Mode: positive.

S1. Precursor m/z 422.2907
79.054(8.0) (C6H7+), 81.070(4.6) (C6H9+), 83.086(8.4) (C6H11+), 93.070(3.6), 97.101(24.7) (C7H13+), 107.086(14.8) (C8H11+), 125.096(27.3) (C8H13O+), 135.081(10.0) (C9H11O+), 136.076(13.9) (C8H10NO+), 153.091(6.5) (C9H13O2+), 206.154(100.0) (C13H20NO+), 217.144(11.5) (C11H21O4+), 224.165(9.9) (C13H22NO2+ loss of C11H18O3), 232.134(7.9) (C14H18NO2+ loss of C10H22O3), 340.228(3.4), 358.238(8.8) (C22H32NO3+ loss of C2H8O2), 376.248(14.0) (C22H34NO4+ loss of C2H6O), 422.293(20.6) (precursor)
Annotation: Likely formula C24H39NO5 ([M+H]+, ion C24H40NO5+). Retention 13.1 min.

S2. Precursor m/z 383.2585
81.070(31.0) (C6H9+), 93.070(82.8) (C7H9+), 95.086(39.6) (C7H11+), 105.070(61.4) (C8H9+), 107.086(45.9) (C8H11+), 109.101(63.8) (C8H13+), 119.086(55.5) (C9H11+), 121.101(43.8) (C9H13+), 123.081(30.2) (C8H11O+), 133.101(34.0) (C10H13+), 145.101(39.7) (C11H13+), 147.081(31.3) (C10H11O+), 151.075(45.8) (C9H11O2+), 157.101(43.8) (C12H13+), 165.091(67.3) (C10H13O2+), 203.143(37.9) (C14H19O+ loss of C11H16O2), 221.154(100.0) (C14H21O2+ loss of C11H14O), 383.258(54.7) (precursor)
Annotation: Ion formula C25H35O3+; adduct and structure open. Likely class: Prenol lipids. Retention 12.9 min.

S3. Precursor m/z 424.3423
71.086(8.1) (C5H11+), 81.070(8.8) (C6H9+), 86.097(9.6) (C5H12N+), 93.070(9.6) (C7H9+), 95.086(100.0) (C7H11+), 97.101(8.2) (C7H13+), 98.060(8.7) (C5H8NO+), 113.096(7.5) (C7H13O+), 196.133(10.3) (C11H18NO2+), 208.206(10.8) (C14H26N+), 214.144(8.1) (C11H20NO3+), 240.196(44.9) (C14H26NO2+ loss of C11H20O2), 270.206(21.8) (C15H28NO3+ loss of C10H18O), 293.211(9.8) (C18H29O3+ loss of C7H17NO), 338.269(7.7) (C20H36NO3+ loss of C5H10O), 378.301(12.4) (C23H40NO3+ loss of C2H6O), 406.332(23.0) (C25H44NO3+ loss of H2O), 424.345(42.6) (precursor)
Annotation: Ion formula C25H46NO4+; adduct and structure open. Retention 13.6 min.

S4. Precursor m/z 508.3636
79.054(18.5) (C6H7+), 80.050(24.6) (C5H6N+), 83.086(14.7) (C6H11+), 93.070(16.2) (C7H9+), 97.101(27.6) (C7H13+), 107.086(14.8) (C8H11+), 109.101(19.7) (C8H13+), 125.096(21.4) (C8H13O+), 139.112(52.5) (C9H15O+), 154.123(37.5) (C9H16NO+), 172.133(25.3) (C9H18NO2+), 192.138(29.7) (C12H18NO+), 200.165(15.4) (C11H22NO2+), 292.227(39.0) (C18H30NO2+), 310.237(66.5) (C18H32NO3+ loss of C11H18O3), 338.269(35.6) (C20H36NO3+ loss of C9H14O3), 490.354(22.6) (C29H48NO5+ loss of H2O), 508.364(100.0) (precursor)
Annotation: Tentative composition C29H50NO6+. Retention 13.4 min.

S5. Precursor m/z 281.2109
79.054(36.4) (C6H7+), 81.070(100.0) (C6H9+), 83.086(11.4) (C6H11+ loss of C11H18O3), 91.054(19.6) (C7H7+ loss of C10H22O3), 93.070(37.8) (C7H9+ loss of C10H20O3), 95.086(33.6) (C7H11+ loss of C10H18O3), 105.070(16.6) (C8H9+ loss of C9H20O3), 107.086(41.3) (C8H11+ loss of C9H18O3), 109.065(95.6) (C7H9O+ loss of C10H20O2), 109.101(14.2) (C8H13+ loss of C9H16O3), 119.086(38.3) (C9H11+ loss of C8H18O3), 121.101(21.9) (C9H13+ loss of C8H16O3), 123.080(13.2) (C8H11O+ loss of C9H18O2), 133.101(26.5) (C10H13+ loss of C7H16O3), 179.143(42.2) (C12H19O+ loss of C5H10O2), 189.164(11.9) (C14H21+ loss of C3H8O3), 199.148(16.3) (C15H19+ loss of C2H10O3), 235.170(99.8) (C15H23O2+ loss of C2H6O)
Annotation: Likely formula C17H28O3 ([M+H]+, ion C17H29O3+). Retention 12.8 min.

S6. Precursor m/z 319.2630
79.054(65.7) (C6H7+), 81.070(66.5) (C6H9+), 91.054(39.5) (C7H7+), 93.070(93.8) (C7H9+), 95.086(44.3) (C7H11+), 105.070(37.2) (C8H9+), 107.049(35.3) (C7H7O+), 107.086(83.8) (C8H11+), 109.065(60.4) (C7H9O+), 119.086(31.4) (C9H11+), 121.101(59.2) (C9H13+ loss of C12H22O2), 135.081(91.8) (C9H11O+ loss of C12H24O), 135.117(73.7) (C10H15+ loss of C11H20O2), 145.101(30.5) (C11H13+ loss of C10H22O2), 149.133(49.8) (C11H17+ loss of C10H18O2), 273.185(46.7), 277.216(100.0) (C18H29O2+ loss of C3H6), 319.264(30.2) (precursor)
Annotation: Ion formula C21H35O2+; adduct and structure open. Retention 13.4 min.

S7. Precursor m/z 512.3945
81.070(5.0) (C6H9+), 93.070(5.4) (C7H9+), 95.086(5.8) (C7H11+), 97.101(100.0) (C7H13+), 109.101(5.2) (C8H13+), 143.143(42.2) (C9H19O+), 154.123(4.6) (C9H16NO+), 172.133(4.7) (C9H18NO2+), 198.149(5.0) (C11H20NO2+), 292.227(5.4) (C18H30NO2+), 320.222(36.6), 338.233(8.4) (C19H32NO4+ loss of C10H22O2), 352.249(4.2) (C20H34NO4+ loss of C9H20O2), 356.244(58.0) (C19H34NO5+ loss of C10H20O), 447.347(5.0) (C28H47O4+ loss of CH7NO2), 448.344(5.1) (C27H46NO4+ loss of C2H8O2), 466.353(25.7) (C27H48NO5+ loss of C2H6O), 512.395(50.4) (precursor)
Annotation: Ion formula C29H54NO6+; adduct and structure open. Retention 13.3 min.

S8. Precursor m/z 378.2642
79.054(18.2) (C6H7+), 81.070(27.1) (C6H9+), 93.070(15.7) (C7H9+), 97.101(24.4) (C7H13+), 107.086(17.9) (C8H11+), 119.086(15.2) (C9H11+), 121.101(12.2) (C9H13+), 125.096(22.3) (C8H13O+), 138.128(20.1) (C9H16N+), 208.133(13.5) (C12H18NO2+ loss of C10H18O2), 251.164(15.5) (C15H23O3+ loss of C7H13NO), 273.185(22.6) (C18H25O2+ loss of C4H11NO2), 290.211(15.6) (C18H28NO2+ loss of C4H8O2), 318.243(16.1) (C20H32NO2+ loss of C2H4O2), 319.227(41.5) (C20H31O3+ loss of C2H5NO), 332.222(17.8) (C20H30NO3+ loss of C2H6O), 336.253(16.7) (C20H34NO3+ loss of C2H2O), 378.265(100.0) (precursor)
Annotation: Ion formula C22H36NO4+; adduct and structure open. Retention 12.8 min.

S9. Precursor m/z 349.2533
79.054(31.0) (C6H7+), 81.070(47.1) (C6H9+), 91.054(43.9) (C7H7+), 93.070(76.3) (C7H9+), 95.049(30.3) (C6H7O+), 95.086(55.9) (C7H11+), 105.070(90.8) (C8H9+), 107.086(61.2) (C8H11+), 109.101(50.2) (C8H13+), 119.086(100.0) (C9H11+), 121.101(97.6) (C9H13+), 131.086(66.0) (C10H11+), 133.101(60.8) (C10H13+), 143.086(34.1) (C11H11+), 145.101(78.2) (C11H13+), 157.101(54.8) (C12H13+ loss of C13H20O), 159.117(35.8) (C12H15+ loss of C13H18O), 349.254(66.1) (precursor)
Annotation: Ion formula C25H33O+; adduct and structure open. Retention 13.4 min.
Candidates, with the chance of each: CC(C=O)=CC=CC=C(C)C=CC=C(C)C=CC1C(C)=CC(O)CC1(C)C as [M+H-H2O]+ 9%; CC(C=O)=CC=CC=C(C)C=CC=C(C)C=CC1C(C)=CC=CC1(C)C as [M+H]+ (in silico) 4%; CC(C)=CC=CC(C)=CC=CC(C)=CC=CC=C(C)C=CC=C(C)C=O as [M+H]+ (in silico) 3%; other 84%

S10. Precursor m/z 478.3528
79.054(7.4) (C6H7+), 81.070(10.2) (C6H9+), 83.086(4.2) (C6H11+), 91.054(5.5) (C7H7+), 93.070(7.3) (C7H9+), 95.049(15.3) (C6H7O+), 95.086(7.9) (C7H11+), 97.101(7.8) (C7H13+), 105.070(4.6) (C8H9+), 107.086(6.8) (C8H11+), 109.101(7.9) (C8H13+), 119.086(5.8) (C9H11+), 125.096(6.0) (C8H13O+), 145.101(3.9) (C11H13+), 154.123(14.2) (C9H16NO+), 163.112(4.8) (C11H15O+), 186.149(15.8) (C10H20NO2+), 478.353(100.0) (precursor)
Annotation: Tentative composition C28H48NO5+. Retention 13.4 min.

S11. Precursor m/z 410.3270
81.070(8.5) (C6H9+), 86.097(6.3) (C5H12N+), 93.070(11.8) (C7H9+), 95.086(100.0) (C7H11+), 97.101(7.6) (C7H13+), 109.101(5.3) (C8H13+), 196.133(11.0) (C11H18NO2+), 214.144(7.6) (C11H20NO3+ loss of C13H24O), 226.181(8.1) (C13H24NO2+ loss of C11H20O2), 238.181(9.8) (C14H24NO2+ loss of C10H20O2), 240.196(9.2) (C14H26NO2+ loss of C10H18O2), 252.196(10.1) (C15H26NO2+ loss of C9H18O2), 256.191(22.8) (C14H26NO3+ loss of C10H18O), 270.207(29.7) (C15H28NO3+ loss of C9H16O), 364.286(10.4) (C22H38NO3+ loss of C2H6O), 378.301(11.4) (C23H40NO3+ loss of CH4O), 392.317(9.6) (C24H42NO3+ loss of H2O), 410.327(27.8) (precursor)
Annotation: Ion formula C24H44NO4+; adduct and structure open. Retention 13.3 min.

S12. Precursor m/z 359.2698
134.084(9.1) (C8H10N2+•), 135.092(6.7) (C8H11N2+), 145.076(2.4) (C9H9N2+), 146.084(1.8), 147.092(4.8) (C9H11N2+), 159.092(5.7) (C10H11N2+), 160.100(2.2) (C10H12N2+•), 161.107(5.6) (C10H13N2+ loss of C12H22O2), 173.107(2.6) (C11H13N2+ loss of C11H22O2), 175.123(1.7) (C11H15N2+ loss of C11H20O2), 216.162(3.2) (C14H20N2+•), 217.171(1.5) (C14H21N2+ loss of C8H14O2), 231.186(19.5) (C15H23N2+ loss of C7H12O2), 243.150(1.4) (C15H19N2O+ loss of C7H16O), 245.165(1.6) (C15H21N2O+ loss of C7H14O), 313.263(1.7) (C21H33N2+ loss of CH2O2), 341.259(19.9) (C22H33N2O+ loss of H2O), 359.270(100.0) (precursor)
Annotation: Formula C22H34N2O2 ([M+H]+), rings plus double bonds: 7. No structure assigned. Retention 13.6 min.

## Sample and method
Sample origin: Solanum lycopersicum
Acquired on: Q Exactive
Run details: material: Seedling; method: Scherzo column, positive ESI, Q Exactive; extract: methanol-water (1:1); time: 48h
Title: Tomato Endophyte Positive Mode
